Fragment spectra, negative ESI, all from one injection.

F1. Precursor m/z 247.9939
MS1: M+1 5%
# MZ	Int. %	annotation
128.035	100	C5H6NO3-
96.970	35	H2O4P-
96.960	18
78.959	77	O3P-
-> C5H8NNaO7P-; most likely C5H10NO7P as [M+Na-2H]-. No structure assigned. Class: Carboxylic acids and derivatives. Another ion of the same compound would help confirm this. Retention 1.0 min. Collision energy 60.

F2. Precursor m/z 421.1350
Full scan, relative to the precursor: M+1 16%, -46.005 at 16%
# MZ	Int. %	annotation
397.022	22
315.671	24
273.819	21
195.067	33	C10H11O4-
166.798	20
165.056	100	C9H9O3-
162.032	38	C9H6O3-•
161.024	44	C9H5O3-
159.029	24	C6H7O5-
150.033	74	C8H6O3-•
149.024	91	C8H5O3-
146.038	22	C9H6O2-•
145.030	29	C9H5O2-
121.030	28	C7H5O2-
100.064	20
89.025	37	C3H5O3-
78.959	41
73.030	22	C3H5O2-
71.014	52	C3H3O2-
63.066	14
59.014	80	C2H3O2-
-> Composition C17H25O12-; not identified further. Retention 1.7 min. Collision energy 60.

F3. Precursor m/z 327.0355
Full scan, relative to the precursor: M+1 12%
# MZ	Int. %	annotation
231.747	4
175.025	82	C6H7O6-
135.840	3
125.024	7	C6H5O3-
124.017	8
121.020	4
115.004	63	C4H3O4-
107.014	4
87.009	100	C3H3O3-
85.030	4	C4H5O2-
78.959	8
72.993	4
71.014	28	C3H3O2-
59.014	30	C2H3O2-
-> C13H11O10-; most likely C13H12O10 as [M-H]-. No structure assigned. Retention 1.1 min. Collision energy 60.
Structure candidates for C13H12O10 [M-H]-, most likely first: O=C1OC(C(O)CO)C(OC(=O)c2cc(O)c(O)c(O)c2)=C1O 13%; O=C1OC(C(O)CO)C(O)=C1OC(=O)c1cc(O)c(O)c(O)c1 13%; O=C1OC(C(O)COC(=O)c2cc(O)c(O)c(O)c2)C(O)=C1O 6%; something else 68%

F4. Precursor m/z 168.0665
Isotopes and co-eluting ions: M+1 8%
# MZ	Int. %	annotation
168.067	34	C8H10NO3- (precursor)
166.051	28
150.056	94	C8H8NO2- loss of H2O
138.056	31	C7H8NO2- loss of CH2O
136.041	3	C7H6NO2- loss of CH4O
135.033	8
122.061	100	C7H8NO- loss of CH2O2
121.053	36	C7H7NO-•
120.046	4	C7H6NO- loss of CH4O2
110.061	7	C6H8NO- loss of C2H2O2
108.046	71	C6H6NO- loss of C2H4O2
107.038	29	C6H5NO-•
92.051	9	C6H6N- loss of C2H4O3
-> pyridoxine, C8H11NO3, [M-H]-, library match (level 2). SMILES Cc1ncc(CO)c(CO)c1O. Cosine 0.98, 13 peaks. Retention 1.0 min. Collision energy 60.

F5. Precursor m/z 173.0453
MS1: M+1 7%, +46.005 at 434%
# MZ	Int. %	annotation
173.046	29	C7H9O5- (precursor)
168.080	11
155.821	9
155.035	25	C7H7O4- loss of H2O
154.948	14
143.894	9
129.057	10
116.948	12
111.046	17	C6H7O2- loss of CH2O3
103.940	10
93.035	59	C6H5O- loss of CH4O4
85.066	100	C5H9O- loss of C2O4
78.959	10
67.019	13	C4H3O-
59.014	18	C2H3O2-
57.035	10	C3H5O-
-> C7H9O5-; most likely C7H10O5 as [M-H]-. No structure assigned. Retention 2.0 min. Collision energy 60.

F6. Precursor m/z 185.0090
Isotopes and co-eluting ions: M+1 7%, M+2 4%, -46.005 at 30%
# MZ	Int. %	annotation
166.999	9
156.949	9
156.896	6
141.019	31	C6H5O4- loss of CO2
140.900	10
135.905	4
123.009	65
116.929	29
99.926	16
99.920	4
97.030	21	C5H5O2- loss of C2O4
95.014	100	C5H3O2- loss of C2H2O4
78.959	18
69.035	19	C4H5O-
67.019	8	C4H3O-
56.073	3
-> Composition C7H5O6-; not identified further. Retention 1.2 min. Collision energy 60.

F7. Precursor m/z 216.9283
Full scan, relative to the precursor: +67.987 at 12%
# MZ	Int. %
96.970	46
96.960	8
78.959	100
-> Not annotated. Retention 1.7 min. Collision energy 60.

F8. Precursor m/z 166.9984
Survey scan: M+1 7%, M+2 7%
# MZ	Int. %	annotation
152.012	3
141.020	4
123.046	4
123.009	100
108.022	21
95.014	90	C5H3O2- loss of C2O3
80.963	5
79.019	9	C5H3O- loss of C2O4
78.959	8
67.019	20	C4H3O- loss of C3O4
-> C7H3O5-; most likely C7H4O5 as [M-H]-. No structure assigned. Retention 1.2 min. Collision energy 60.
Structure candidates for C7H4O5 [M-H]-, most likely first: O=C(O)C1=CC(=O)C(=O)C(O)=C1 10%; O=C(O)C1=CC(=O)C(O)=CC1=O (in silico) 5%; 3-(2,5-dioxofuran-3-yl)prop-2-enoic acid, O=C(O)C=CC1=CC(=O)OC1=O 4%; O=C(O)C1=CC(=O)C2OC2C1=O (in silico) 3%; something else 78%

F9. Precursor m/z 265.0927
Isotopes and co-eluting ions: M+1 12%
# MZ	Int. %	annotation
265.094	66	C10H17O8- (precursor)
197.161	8
196.894	8
191.095	7
167.892	7
152.905	13
119.035	10	C4H7O4-
113.024	11	C5H5O3-
103.040	41	C4H7O3-
101.025	9	C4H5O3-
90.003	7
89.024	19	C3H5O3-
85.030	30	C4H5O2-
78.959	43
71.014	41	C3H3O2-
59.014	100	C2H3O2-
57.037	6
57.035	10	C3H5O-
-> C10H17O8-; most likely C10H18O8 as [M-H]-. No structure assigned. Class: Organooxygen compounds. Retention 1.7 min. Collision energy 60.
Structure candidates for C10H18O8 [M-H]-, most likely first: CC(C)(OC1OC(CO)C(O)C(O)C1O)C(=O)O 23%; something else 77%

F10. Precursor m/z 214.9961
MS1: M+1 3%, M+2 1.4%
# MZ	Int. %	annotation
171.020	6
144.009	56
117.019	100	C4H5O4- loss of H3PO4
99.009	10	C4H3O3-
96.970	27	H2O4P-
78.959	67	O3P-
73.030	89	C3H5O2-
-> Composition C4H8O8P-; not identified further. Retention 1.0 min. Collision energy 60.

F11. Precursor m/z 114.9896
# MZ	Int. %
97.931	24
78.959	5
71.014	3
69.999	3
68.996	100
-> No confident match or formula. Retention 1.3 min. Collision energy 60.

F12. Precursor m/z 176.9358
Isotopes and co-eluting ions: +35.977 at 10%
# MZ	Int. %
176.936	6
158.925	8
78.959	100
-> Unknown. Retention 1.3 min. Collision energy 60.

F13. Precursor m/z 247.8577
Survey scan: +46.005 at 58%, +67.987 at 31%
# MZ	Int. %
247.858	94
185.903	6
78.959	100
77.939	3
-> Not annotated. Retention 2.1 min. Collision energy 60.

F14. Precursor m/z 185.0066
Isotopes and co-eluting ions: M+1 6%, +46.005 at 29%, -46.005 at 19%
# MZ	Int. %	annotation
131.021	3
117.019	79	C4H5O4- loss of CHNaO2
116.929	6
99.926	5
99.009	10	C4H3O3- loss of CH3NaO3
78.959	4
73.030	100	C3H5O2-
69.034	3
-> Composition C5H6NaO6-; not identified further. Another ion of the same compound would help confirm this. Retention 1.0 min. Collision energy 60.

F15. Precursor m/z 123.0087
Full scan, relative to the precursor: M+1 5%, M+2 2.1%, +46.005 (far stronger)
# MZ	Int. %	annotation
123.009	42	C6H3O3- (precursor)
95.014	100	C5H3O2- loss of CO
68.998	5	C3HO2- loss of C3H2O
67.019	7	C4H3O- loss of C2O2
-> C6H3O3-; most likely C6H4O3 as [M-H]-. No structure assigned. Retention 1.2 min. Collision energy 60.
Structure candidates for C6H4O3 [M-H]-, most likely first: O=C1C=CC(O)=CC1=O (in silico) 11%; cyclohex-4-ene-1,2,3-trione, O=C1C=CCC(=O)C1=O 3%; something else 86%

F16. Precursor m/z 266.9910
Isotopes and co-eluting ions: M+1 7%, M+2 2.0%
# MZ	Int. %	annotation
169.014	79	C7H5O5- loss of H3PO4
125.025	100	C6H5O3-
124.016	4
97.030	8	C5H5O2-
96.970	8	H2O4P-
96.960	8
81.035	8	C5H5O-
79.019	5	C5H3O-
78.959	31	O3P-
69.035	11	C4H5O-
-> Ion C7H8O9P-; neutral C7H9O9P, RDBE 4; structure open. Retention 1.2 min. Collision energy 60.

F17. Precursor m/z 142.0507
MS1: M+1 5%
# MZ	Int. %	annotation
142.051	9	C6H8NO3- (precursor)
100.040	100	C4H6NO2- loss of C2H2O
98.061	10	C5H8NO- loss of CO2
58.030	16	C2H4NO- loss of C4H4O2
-> C6H8NO3-; most likely C6H9NO3 as [M-H]-. No structure assigned. Class: Carboxylic acids and derivatives. Retention 1.1 min. Collision energy 60.
Structure candidates for C6H9NO3 [M-H]-, most likely first: 1-acetylazetidine-2-carboxylic acid, CC(=O)N1CCC1C(=O)O 18%; 1-acetamidocyclopropane-1-carboxylic acid, CC(=O)NC1(C(=O)O)CC1 6%; 2-acetamidobut-2-enoic acid, CC=C(NC(C)=O)C(=O)O 4%; something else 72%

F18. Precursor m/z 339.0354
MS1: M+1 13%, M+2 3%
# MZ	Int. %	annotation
183.886	3
169.014	83	C7H5O5-
141.911	4
125.024	100	C6H5O3-
124.017	7
97.030	11	C5H5O2-
81.034	7	C5H5O-
79.019	5	C5H3O-
78.959	5
69.035	15	C4H5O-
67.019	4
-> Ion formula probably C14H11O10-. Retention 1.2 min. Collision energy 60.

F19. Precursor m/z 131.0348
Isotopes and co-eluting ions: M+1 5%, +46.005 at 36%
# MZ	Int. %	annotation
131.035	32	C5H7O4- (precursor)
87.045	100	C4H7O2- loss of CO2
85.066	16
85.029	11	C4H5O2- loss of CH2O2
73.030	13	C3H5O2- loss of C2H2O2
69.035	14	C4H5O- loss of CH2O3
68.996	53
-> Composition C5H7O4-; not identified further. Retention 2.0 min. Collision energy 60.

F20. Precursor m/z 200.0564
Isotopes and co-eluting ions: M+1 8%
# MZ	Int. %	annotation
200.057	100	C8H10NO5- (precursor)
182.046	24	C8H8NO4- loss of H2O
156.067	37	C7H10NO3- loss of CO2
154.051	33	C7H8NO3- loss of CH2O2
143.946	16
138.056	26	C7H8NO2- loss of CH2O3
136.041	12	C7H6NO2- loss of CH2O2 + H2O
126.056	7	C6H8NO2- loss of C2H2O3
124.040	12	C6H6NO2- loss of C2H4O3
123.033	13	C6H5NO2-•
115.952	34
114.952	20
112.077	8	C6H10NO- loss of C2O4
112.041	22	C5H6NO2- loss of C3H4O3
110.025	40	C5H4NO2- loss of C3H6O3
108.046	6	C6H6NO- loss of C2H4O4
99.957	12
98.025	39	C4H4NO2-
97.941	11
95.050	11	C6H7O-
84.046	12	C4H6NO-
70.030	14	C3H4NO-
-> Composition C8H10NO5-; not identified further. Retention 1.3 min. Collision energy 60.

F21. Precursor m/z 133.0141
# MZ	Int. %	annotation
133.014	12	C4H5O5- (precursor)
115.921	15
115.004	40	C4H3O4- loss of H2O
100.934	8
96.970	20
89.024	33	C3H5O3- loss of CO2
87.045	9
87.009	14	C3H3O3- loss of CH2O2
78.959	22
72.993	9	C2HO3- loss of C2H4O2
71.014	100	C3H3O2- loss of CH2O3
-> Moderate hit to Malic acid, O=C(O)CC(O)C(=O)O; C4H6O5 as [M-H]-. The formula is firmer than the structure. Belongs to Organic acids and derivatives > Hydroxy acids and derivatives. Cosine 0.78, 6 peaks. Retention 1.4 min. Collision energy 60.

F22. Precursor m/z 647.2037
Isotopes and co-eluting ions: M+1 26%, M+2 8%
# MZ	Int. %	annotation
647.205	33	C24H39O20- (precursor)
605.191	10
587.186	9
415.147	10	C15H27O13-
283.104	11	C10H19O9-
265.093	14	C10H17O8-
189.041	9	C7H9O6-
173.046	10	C7H9O5-
151.061	61	C5H11O5-
149.045	10	C5H9O5-
131.035	11	C5H7O4-
113.024	62	C5H5O3-
111.009	9	C5H3O3-
101.025	15	C4H5O3-
89.025	32	C3H5O3-
87.009	26	C3H3O3-
85.030	58	C4H5O2-
83.014	10	C4H3O2-
73.029	14	C3H5O2-
71.014	100	C3H3O2-
59.014	89	C2H3O2-
57.035	7	C3H5O-
-> C24H39O20-; most likely C24H40O20 as [M-H]-. No structure assigned. Retention 1.7 min. Collision energy 60.

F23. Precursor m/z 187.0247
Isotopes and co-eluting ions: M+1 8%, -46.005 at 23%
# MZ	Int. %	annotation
187.024	33	C7H7O6- (precursor)
143.035	14	C6H7O4- loss of CO2
125.996	7
125.024	100	C6H5O3- loss of CH2O3
113.024	11	C5H5O3- loss of C2H2O3
99.045	54	C5H7O2- loss of C2O4
85.989	5
85.030	10	C4H5O2-
81.034	15	C5H5O-
78.959	14
71.050	7	C4H7O-
57.035	7	C3H5O-
-> Composition C7H7O6-; not identified further. Retention 1.0 min. Collision energy 60.

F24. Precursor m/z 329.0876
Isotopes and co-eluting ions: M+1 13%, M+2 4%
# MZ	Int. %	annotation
276.928	7
188.219	8
153.152	7
151.081	9
123.045	20	C7H7O2-
122.037	22	C7H6O2-•
119.035	12	C4H7O4-
113.025	11	C5H5O3-
101.024	23	C4H5O3-
99.947	6
89.024	20	C3H5O3-
85.029	11	C4H5O2-
78.959	18
71.014	34	C3H3O2-
59.014	100	C2H3O2-
-> C14H17O9-; most likely C14H18O9 as [M-H]-. No structure assigned. Class: Organooxygen compounds. Retention 1.3 min. Collision energy 60.

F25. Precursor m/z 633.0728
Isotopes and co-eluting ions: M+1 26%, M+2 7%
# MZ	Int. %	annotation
633.076	9	C27H21O18- (precursor)
401.109	4
300.999	100
283.996	5
275.020	38	C13H7O7-
258.018	7
257.009	7
249.041	24	C12H9O6-
231.031	5	C12H7O5-
229.014	15
203.035	10	C11H7O4-
191.034	4	C10H7O4-
185.025	5
175.041	7	C10H7O3-
173.025	8
169.015	10	C7H5O5-
163.040	5	C9H7O3-
145.030	11	C9H5O2-
125.025	14	C6H5O3-
123.009	4
117.035	8	C8H5O-
107.014	7
-> C27H21O18-; most likely C27H22O18 as [M-H]-. No structure assigned. Class: Tannins. Retention 1.1 min. Collision energy 60.

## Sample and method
Source: Quercus ilex
Mass spectrometer: Thermo Q Exactive Orbitrap
Preparation in this study: Freeze-dried leaf powder extracted with cold 80% ethanol, sonicated, dried and reconstituted in 50% methanol; UHPLC BEH C18 with water/methanol 0.1% formic acid gradient, Q Exactive Orbitrap, positive and negative modes.
Time: day 12
Method: negative mode
Treatment: control (watered, not inoculated)
Material: leaf
This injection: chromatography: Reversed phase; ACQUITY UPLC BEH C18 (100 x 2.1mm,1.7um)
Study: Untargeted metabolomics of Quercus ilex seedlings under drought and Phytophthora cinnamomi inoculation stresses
